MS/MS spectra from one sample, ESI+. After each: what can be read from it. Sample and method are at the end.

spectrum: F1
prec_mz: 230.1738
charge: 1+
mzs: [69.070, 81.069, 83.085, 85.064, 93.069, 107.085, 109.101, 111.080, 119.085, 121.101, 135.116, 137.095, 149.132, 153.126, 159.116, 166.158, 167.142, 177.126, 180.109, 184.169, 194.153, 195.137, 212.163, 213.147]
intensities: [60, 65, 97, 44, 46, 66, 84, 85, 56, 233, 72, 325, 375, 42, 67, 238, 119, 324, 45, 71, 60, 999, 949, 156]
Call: The ion is C12H24NO3+. Retention time: 6.2 min.
Fragment ions: 69.070 C5H9+ | 81.069 C6H9+ | 83.085 C6H11+ | 85.064 C5H9O+ | 93.069 C7H9+ | 107.085 C8H11+ | 109.101 C8H13+ | 111.080 C7H11O+ | 119.085 C9H11+ | 121.101 C9H13+ | 135.116 C10H15+ loss of C2H9NO3 | 137.095 C9H13O+ loss of C3H11NO2 | 149.132 C11H17+ loss of CH7NO3 | 153.126 C10H17O+ loss of C2H7NO2 | 159.116 C12H15+ loss of H9NO3 | 166.158 C11H20N+ loss of CH2O2 + H2O | 167.142 C11H19O+ loss of CH5NO2 | 177.126 C12H17O+ loss of 2 H2O + NH3 | 184.169 C11H22NO+ loss of CH2O2 | 194.153 C12H20NO+ loss of 2 H2O | 195.137 C12H19O2+ loss of H2O + NH3 | 212.163 C12H22NO2+ loss of H2O | 213.147 C12H21O3+ loss of NH3

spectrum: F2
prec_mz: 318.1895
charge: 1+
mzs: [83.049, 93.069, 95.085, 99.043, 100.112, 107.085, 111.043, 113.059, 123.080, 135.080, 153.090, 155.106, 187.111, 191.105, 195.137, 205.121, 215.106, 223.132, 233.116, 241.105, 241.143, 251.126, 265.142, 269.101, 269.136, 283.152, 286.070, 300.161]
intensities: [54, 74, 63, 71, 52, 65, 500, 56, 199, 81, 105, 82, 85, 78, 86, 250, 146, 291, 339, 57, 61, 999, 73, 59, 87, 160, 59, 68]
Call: C15H28NO6+; most likely C15H24O6 as [M+NH4]+. No structure assigned. Retention time: 6.2 min.
Fragment ions: 83.049 C5H7O+ | 93.069 C7H9+ | 95.085 C7H11+ | 99.043 C5H7O2+ | 107.085 C8H11+ | 111.043 C6H7O2+ | 113.059 C6H9O2+ | 123.080 C8H11O+ | 135.080 C9H11O+ | 153.090 C9H13O2+ | 155.106 C9H15O2+ | 187.111 C13H15O+ | 191.105 C12H15O2+ | 195.137 C12H19O2+ | 205.121 C13H17O2+ | 215.106 C14H15O2+ | 223.132 C13H19O3+ loss of C2H9NO3 | 233.116 C14H17O3+ loss of CH11NO3 | 241.105 C12H17O5+ loss of C3H11NO | 241.143 C13H21O4+ loss of C2H7NO2 | 251.126 C14H19O4+ loss of CH9NO2 | 265.142 C15H21O4+ loss of 2 H2O + NH3 | 269.136 C14H21O5+ loss of CH7NO | 283.152 C15H23O5+ loss of H2O + NH3

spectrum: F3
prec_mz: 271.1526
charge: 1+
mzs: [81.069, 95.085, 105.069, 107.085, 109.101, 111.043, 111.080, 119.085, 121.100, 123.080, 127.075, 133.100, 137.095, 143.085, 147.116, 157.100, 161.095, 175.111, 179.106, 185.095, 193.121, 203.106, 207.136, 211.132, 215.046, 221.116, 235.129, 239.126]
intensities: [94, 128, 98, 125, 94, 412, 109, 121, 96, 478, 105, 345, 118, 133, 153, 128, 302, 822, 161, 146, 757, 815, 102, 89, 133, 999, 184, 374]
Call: The ion is C14H23O5+. Retention time: 6.2 min.
Fragment ions: 81.069 C6H9+ | 95.085 C7H11+ | 105.069 C8H9+ | 107.085 C8H11+ | 109.101 C8H13+ | 111.043 C6H7O2+ | 111.080 C7H11O+ | 119.085 C9H11+ | 121.100 C9H13+ | 123.080 C8H11O+ | 127.075 C7H11O2+ | 133.100 C10H13+ | 137.095 C9H13O+ | 143.085 C11H11+ | 147.116 C11H15+ | 157.100 C12H13+ | 161.095 C11H13O+ | 175.111 C12H15O+ loss of C2H8O4 | 179.106 C11H15O2+ loss of C3H8O3 | 185.095 C13H13O+ loss of CH10O4 | 193.121 C12H17O2+ loss of C2H6O3 | 203.106 C13H15O2+ loss of CH8O3 | 207.136 C13H19O2+ loss of CH2O2 + H2O | 211.132 C12H19O3+ loss of C2H4O2 | 221.116 C13H17O3+ loss of CH6O2 | 239.126 C13H19O4+ loss of CH4O

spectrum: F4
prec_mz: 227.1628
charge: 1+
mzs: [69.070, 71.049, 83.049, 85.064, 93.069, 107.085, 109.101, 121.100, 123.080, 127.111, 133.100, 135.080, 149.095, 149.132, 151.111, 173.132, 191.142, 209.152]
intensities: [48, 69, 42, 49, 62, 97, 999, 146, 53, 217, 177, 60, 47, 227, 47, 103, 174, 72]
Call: C13H23O3+; most likely C13H22O3 as [M+H]+. No structure assigned. Retention time: 6.2 min.
Fragment ions: 69.070 C5H9+ | 71.049 C4H7O+ | 83.049 C5H7O+ | 85.064 C5H9O+ | 93.069 C7H9+ | 107.085 C8H11+ | 109.101 C8H13+ | 121.100 C9H13+ | 123.080 C8H11O+ | 127.111 C8H15O+ | 133.100 C10H13+ loss of C3H10O3 | 149.095 C10H13O+ loss of C3H10O2 | 149.132 C11H17+ loss of C2H6O3 | 151.111 C10H15O+ loss of C3H8O2 | 173.132 C13H17+ loss of 3 H2O | 191.142 C13H19O+ loss of 2 H2O | 209.152 C13H21O2+ loss of H2O

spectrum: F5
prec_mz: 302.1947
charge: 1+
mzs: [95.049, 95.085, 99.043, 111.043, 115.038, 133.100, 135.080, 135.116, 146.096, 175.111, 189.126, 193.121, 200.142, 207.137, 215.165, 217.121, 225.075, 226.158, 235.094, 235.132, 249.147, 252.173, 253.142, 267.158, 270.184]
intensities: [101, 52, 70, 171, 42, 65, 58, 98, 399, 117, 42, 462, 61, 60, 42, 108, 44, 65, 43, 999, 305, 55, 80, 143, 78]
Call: The ion is C15H28NO5+. Retention time: 6.2 min.
Fragment ions: 95.049 C6H7O+ | 95.085 C7H11+ | 99.043 C5H7O2+ | 111.043 C6H7O2+ | 115.038 C5H7O3+ | 133.100 C10H13+ | 135.080 C9H11O+ | 135.116 C10H15+ | 175.111 C12H15O+ | 189.126 C13H17O+ | 193.121 C12H17O2+ | 200.142 C14H18N+ | 207.137 C13H19O2+ loss of C2H9NO3 | 217.121 C14H17O2+ loss of CH11NO3 | 235.132 C14H19O3+ loss of CH9NO2 | 249.147 C15H21O3+ loss of 2 H2O + NH3 | 253.142 C14H21O4+ loss of CH7NO | 267.158 C15H23O4+ loss of H2O + NH3

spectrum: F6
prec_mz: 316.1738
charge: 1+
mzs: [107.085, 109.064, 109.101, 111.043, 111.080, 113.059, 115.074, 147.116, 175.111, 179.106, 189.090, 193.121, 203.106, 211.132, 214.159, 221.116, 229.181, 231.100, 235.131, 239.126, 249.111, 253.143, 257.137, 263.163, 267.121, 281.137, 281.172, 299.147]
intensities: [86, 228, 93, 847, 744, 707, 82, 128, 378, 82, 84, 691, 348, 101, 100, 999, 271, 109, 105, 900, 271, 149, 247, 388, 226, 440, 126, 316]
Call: C15H26NO6+; most likely C15H22O6 as [M+NH4]+. No structure assigned. Retention time: 6.2 min.
Fragment ions: 107.085 C8H11+ | 109.064 C7H9O+ | 109.101 C8H13+ | 111.043 C6H7O2+ | 111.080 C7H11O+ | 113.059 C6H9O2+ | 115.074 C6H11O2+ | 147.116 C11H15+ | 175.111 C12H15O+ | 179.106 C11H15O2+ | 189.090 C12H13O2+ | 193.121 C12H17O2+ | 203.106 C13H15O2+ | 211.132 C12H19O3+ | 221.116 C13H17O3+ loss of C2H9NO3 | 231.100 C14H15O3+ loss of CH11NO3 | 235.131 C14H19O3+ loss of CH7NO3 | 239.126 C13H19O4+ loss of C2H7NO2 | 249.111 C14H17O4+ loss of CH9NO2 | 253.143 C14H21O4+ loss of CH5NO2 | 257.137 C13H21O5+ loss of C2H5NO | 267.121 C14H19O5+ loss of CH7NO | 281.137 C15H21O5+ loss of H2O + NH3 | 299.147 C15H23O6+ loss of NH3

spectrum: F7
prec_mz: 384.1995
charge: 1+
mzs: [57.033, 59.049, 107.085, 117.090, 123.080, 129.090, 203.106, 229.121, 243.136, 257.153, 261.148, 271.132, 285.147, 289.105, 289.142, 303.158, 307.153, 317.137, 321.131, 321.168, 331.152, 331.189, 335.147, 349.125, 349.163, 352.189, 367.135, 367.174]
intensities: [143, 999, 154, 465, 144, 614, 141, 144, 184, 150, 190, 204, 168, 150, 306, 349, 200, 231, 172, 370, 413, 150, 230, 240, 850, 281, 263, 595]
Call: C19H30NO7+; most likely C19H26O7 as [M+NH4]+. No structure assigned. Retention time: 6.2 min.
Fragment ions: 57.033 C3H5O+ | 59.049 C3H7O+ | 107.085 C8H11+ | 117.090 C6H13O2+ | 123.080 C8H11O+ | 129.090 C7H13O2+ | 203.106 C13H15O2+ | 243.136 C16H19O2+ | 257.153 C17H21O2+ | 261.148 C16H21O3+ | 271.132 C17H19O3+ | 285.147 C18H21O3+ loss of CH9NO4 | 289.105 C16H17O5+ loss of C3H13NO2 | 289.142 C17H21O4+ loss of C2H9NO3 | 303.158 C18H23O4+ loss of CH7NO3 | 307.153 C17H23O5+ loss of C2H7NO2 | 317.137 C18H21O5+ loss of CH9NO2 | 321.131 C17H21O6+ loss of C2H9NO | 321.168 C18H25O5+ loss of CH5NO2 | 331.152 C19H23O5+ loss of 2 H2O + NH3 | 335.147 C18H23O6+ loss of CH7NO | 349.163 C19H25O6+ loss of H2O + NH3 | 367.174 C19H27O7+ loss of NH3

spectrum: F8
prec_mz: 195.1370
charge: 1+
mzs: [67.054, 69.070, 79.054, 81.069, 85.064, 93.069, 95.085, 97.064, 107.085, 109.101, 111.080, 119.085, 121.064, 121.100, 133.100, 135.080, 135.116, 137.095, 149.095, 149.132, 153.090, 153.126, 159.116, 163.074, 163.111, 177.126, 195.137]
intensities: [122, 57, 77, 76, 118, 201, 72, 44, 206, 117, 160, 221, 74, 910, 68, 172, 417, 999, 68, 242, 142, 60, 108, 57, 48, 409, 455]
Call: The ion is C12H19O2+. Retention time: 6.2 min.
Fragment ions: 67.054 C5H7+ | 69.070 C5H9+ | 79.054 C6H7+ | 81.069 C6H9+ | 85.064 C5H9O+ | 93.069 C7H9+ | 95.085 C7H11+ | 97.064 C6H9O+ loss of C6H10O | 107.085 C8H11+ loss of C4H8O2 | 109.101 C8H13+ loss of C4H6O2 | 111.080 C7H11O+ loss of C5H8O | 119.085 C9H11+ loss of C3H8O2 | 121.064 C8H9O+ loss of C4H10O | 121.100 C9H13+ loss of C3H6O2 | 133.100 C10H13+ loss of C2H6O2 | 135.080 C9H11O+ loss of C3H8O | 135.116 C10H15+ loss of C2H4O2 | 137.095 C9H13O+ loss of C3H6O | 149.095 C10H13O+ loss of C2H6O | 149.132 C11H17+ loss of CH2O2 | 153.090 C9H13O2+ loss of C3H6 | 153.126 C10H17O+ loss of C2H2O | 159.116 C12H15+ loss of 2 H2O | 163.111 C11H15O+ loss of CH4O | 177.126 C12H17O+ loss of H2O | 195.137 C12H19O2+ (precursor)

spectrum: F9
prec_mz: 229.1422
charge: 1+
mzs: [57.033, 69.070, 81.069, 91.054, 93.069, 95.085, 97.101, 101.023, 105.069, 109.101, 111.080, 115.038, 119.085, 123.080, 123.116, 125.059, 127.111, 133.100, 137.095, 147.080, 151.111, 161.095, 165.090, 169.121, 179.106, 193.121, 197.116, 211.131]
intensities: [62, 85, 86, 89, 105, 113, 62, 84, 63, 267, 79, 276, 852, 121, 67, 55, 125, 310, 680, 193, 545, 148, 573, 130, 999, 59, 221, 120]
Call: C12H21O4+; most likely C12H20O4 as [M+H]+. No structure assigned. Retention time: 6.1 min.
Fragment ions: 57.033 C3H5O+ | 69.070 C5H9+ | 81.069 C6H9+ | 91.054 C7H7+ | 93.069 C7H9+ | 95.085 C7H11+ | 97.101 C7H13+ | 101.023 C4H5O3+ | 105.069 C8H9+ | 109.101 C8H13+ | 111.080 C7H11O+ | 115.038 C5H7O3+ | 119.085 C9H11+ | 123.080 C8H11O+ | 123.116 C9H15+ | 125.059 C7H9O2+ | 127.111 C8H15O+ | 133.100 C10H13+ loss of C2H8O4 | 137.095 C9H13O+ loss of C3H8O3 | 147.080 C10H11O+ loss of C2H10O3 | 151.111 C10H15O+ loss of C2H6O3 | 161.095 C11H13O+ loss of CH8O3 | 165.090 C10H13O2+ loss of C2H8O2 | 169.121 C10H17O2+ loss of C2H4O2 | 179.106 C11H15O2+ loss of CH6O2 | 193.121 C12H17O2+ loss of 2 H2O | 197.116 C11H17O3+ loss of CH4O | 211.131 C12H19O3+ loss of H2O

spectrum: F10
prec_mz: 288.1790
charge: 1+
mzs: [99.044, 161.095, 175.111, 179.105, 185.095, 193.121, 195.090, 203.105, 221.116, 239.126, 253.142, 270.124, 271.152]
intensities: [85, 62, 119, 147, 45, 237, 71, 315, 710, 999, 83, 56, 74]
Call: The ion is C14H26NO5+. Retention time: 6.1 min.
Fragment ions: 99.044 C5H7O2+ | 161.095 C11H13O+ | 175.111 C12H15O+ | 179.105 C11H15O2+ | 185.095 C13H13O+ | 193.121 C12H17O2+ loss of C2H9NO3 | 203.105 C13H15O2+ loss of CH11NO3 | 221.116 C13H17O3+ loss of CH9NO2 | 239.126 C13H19O4+ loss of CH7NO | 253.142 C14H21O4+ loss of H2O + NH3 | 271.152 C14H23O5+ loss of NH3

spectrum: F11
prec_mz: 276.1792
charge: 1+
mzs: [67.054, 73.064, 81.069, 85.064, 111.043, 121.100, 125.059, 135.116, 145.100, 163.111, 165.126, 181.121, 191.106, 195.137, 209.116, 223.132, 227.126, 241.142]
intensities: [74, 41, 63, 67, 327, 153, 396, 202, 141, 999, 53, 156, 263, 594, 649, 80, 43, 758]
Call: C13H26NO5+; most likely C13H22O5 as [M+NH4]+. No structure assigned. Retention time: 6.2 min.
Fragment ions: 67.054 C5H7+ | 73.064 C4H9O+ | 81.069 C6H9+ | 85.064 C5H9O+ | 111.043 C6H7O2+ | 121.100 C9H13+ | 125.059 C7H9O2+ | 135.116 C10H15+ | 145.100 C11H13+ | 163.111 C11H15O+ | 165.126 C11H17O+ | 181.121 C11H17O2+ loss of C2H9NO3 | 191.106 C12H15O2+ loss of CH11NO3 | 195.137 C12H19O2+ loss of CH7NO3 | 209.116 C12H17O3+ loss of CH9NO2 | 223.132 C13H19O3+ loss of 2 H2O + NH3 | 227.126 C12H19O4+ loss of CH7NO | 241.142 C13H21O4+ loss of H2O + NH3

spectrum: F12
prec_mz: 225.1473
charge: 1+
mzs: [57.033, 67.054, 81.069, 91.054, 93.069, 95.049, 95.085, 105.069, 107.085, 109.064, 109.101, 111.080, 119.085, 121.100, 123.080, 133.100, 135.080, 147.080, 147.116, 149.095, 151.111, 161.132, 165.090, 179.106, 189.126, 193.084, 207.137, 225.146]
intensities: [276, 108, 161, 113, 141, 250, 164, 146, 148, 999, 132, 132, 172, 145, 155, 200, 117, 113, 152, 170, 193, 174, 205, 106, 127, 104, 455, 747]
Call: C13H21O3+; most likely C13H20O3 as [M+H]+. No structure assigned. Retention time: 6.2 min.
Fragment ions: 57.033 C3H5O+ | 67.054 C5H7+ | 81.069 C6H9+ | 91.054 C7H7+ | 93.069 C7H9+ | 95.049 C6H7O+ | 95.085 C7H11+ | 105.069 C8H9+ | 107.085 C8H11+ | 109.064 C7H9O+ | 109.101 C8H13+ | 111.080 C7H11O+ | 119.085 C9H11+ | 121.100 C9H13+ | 123.080 C8H11O+ | 133.100 C10H13+ loss of C3H8O3 | 135.080 C9H11O+ loss of C4H10O2 | 147.080 C10H11O+ loss of C3H10O2 | 147.116 C11H15+ loss of C2H6O3 | 149.095 C10H13O+ loss of C3H8O2 | 151.111 C10H15O+ loss of C3H6O2 | 161.132 C12H17+ loss of CH2O2 + H2O | 165.090 C10H13O2+ loss of C3H8O | 179.106 C11H15O2+ loss of C2H6O | 189.126 C13H17O+ loss of 2 H2O | 207.137 C13H19O2+ loss of H2O | 225.146 C13H21O3+ (precursor)

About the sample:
Listed for the study as a whole: environmental samples, Synechococcus
Instrument: Q Exactive Plus
Preparation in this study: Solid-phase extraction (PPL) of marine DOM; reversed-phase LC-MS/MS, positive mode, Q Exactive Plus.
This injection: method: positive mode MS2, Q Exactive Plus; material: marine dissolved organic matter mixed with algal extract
Title: DOM Inter-Laboratory-LCMS-2021-Lab030
Accession: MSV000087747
